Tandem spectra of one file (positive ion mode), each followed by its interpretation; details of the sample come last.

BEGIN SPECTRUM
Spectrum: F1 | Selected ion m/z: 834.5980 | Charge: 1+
(86.0969) 9.3 <C5H12N+>
(124.9990) 9.6 <C2H6O4P+>
(146.9799) 12.4
(184.0720) 100.0 <C9H12O4+•>
(185.0777) 7.9
(649.5118) 2.6
(650.5839) 6.8
(651.5344) 7.6 <C43H71O4+ loss of C5H14NO4P>
(651.5986) 2.8
(773.5045) 2.3
(774.5629) 2.8
(778.5383) 3.7
(812.6193) 2.1
(832.5877) 15.0
(834.6053) 19.0 <C48H85NO8P+ (precursor)>
END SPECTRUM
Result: Ion formula C48H85NO8P+; adduct and structure open. Estimated probability 1.00. RT 13.7 min.

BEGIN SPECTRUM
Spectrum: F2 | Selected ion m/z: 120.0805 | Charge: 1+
(79.0747) 3.6
(93.0673) 2.2
(103.0545) 15.7 <C8H7+ loss of NH3>
(120.0808) 100.0 <C8H10N+ (precursor)>
END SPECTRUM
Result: Ion formula C8H10N+; adduct and structure open. Estimated probability 0.91. RT 0.4 min.

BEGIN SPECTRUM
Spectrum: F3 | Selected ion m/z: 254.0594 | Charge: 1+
(92.0496) 6.3 <C6H6N+ loss of C4H6N2O3S>
(93.0532) 3.0
(99.0528) 5.8
(108.0444) 13.1 <C6H6NO+ loss of C4H6N2O2S>
(120.0531) 2.8
(145.0495) 3.0
(146.0749) 3.6
(147.0798) 8.0 <C8H9N3+•>
(148.0892) 2.6
(156.0105) 57.8 <C6H6NO2S+ loss of C4H6N2O>
(157.0131) 8.3
(159.0146) 3.4
(160.0854) 8.5
(188.0813) 3.2 <C10H10N3O+ loss of H2O2S>
(189.0909) 3.8
(190.0961) 2.5
(238.1019) 14.7
(254.0601) 100.0 <C10H12N3O3S+ (precursor)>
END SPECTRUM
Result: Ion C10H12N3O3S+, likely [M+H]+ of C10H11N3O3S; structure open. Estimated probability 1.00. RT 2.6 min.

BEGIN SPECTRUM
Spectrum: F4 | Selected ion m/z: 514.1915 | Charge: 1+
(159.0421) 15.4
(177.0548) 6.4 <C10H9O3+>
(207.0652) 100.0 <C11H11O4+>
(208.0689) 23.5
(226.0445) 6.8
(229.0439) 6.0
(233.0099) 6.6
(235.0443) 7.7 <C8H11O8+>
(275.1273) 17.0 <C16H19O4+>
(285.1155) 5.9
(303.1239) 43.4 <C20H17NO2+•>
(304.1292) 6.9
(321.1324) 82.5 <C17H21O6+ loss of C6H11NO6>
(322.1407) 21.3 <C17H22O6+•>
(340.1046) 27.4
(343.1163) 90.6
(377.0817) 9.1
(428.1260) 11.1
END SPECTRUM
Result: Ion formula C23H32NO12+; adduct and structure open. Estimated probability 1.00. RT 3.3 min.

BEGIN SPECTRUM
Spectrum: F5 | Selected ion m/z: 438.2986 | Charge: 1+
(84.0804) 3.3 <C5H10N+>
(111.0809) 3.4 <C7H11O+>
(143.0862) 3.4 <C11H11+>
(146.0533) 3.3
(151.1174) 3.6
(155.0096) 5.4 <C3H8O5P+>
(235.0372) 3.6
(235.2521) 4.0
(263.2421) 7.4
(266.2844) 46.5 <C18H36N+ loss of C3H9O6P>
(267.2873) 12.7
(279.1647) 4.6
(284.2930) 27.1
(285.2923) 6.5
(364.2654) 7.3
(395.2473) 5.1
(420.2876) 14.8 <C21H43NO5P+ loss of H2O>
(438.2989) 100.0 <C21H45NO6P+ (precursor)>
END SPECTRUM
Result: Ion formula C21H45NO6P+; adduct and structure open. Estimated probability 0.99. RT 7.5 min.

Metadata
Organism: Homo sapiens
Mass spectrometer: maXis 4G
Preparation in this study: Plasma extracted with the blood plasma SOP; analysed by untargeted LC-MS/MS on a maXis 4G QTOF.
Clinical group: liver cirrhosis
Material: blood plasma
Project: Nobel twin study blood plasma
Repository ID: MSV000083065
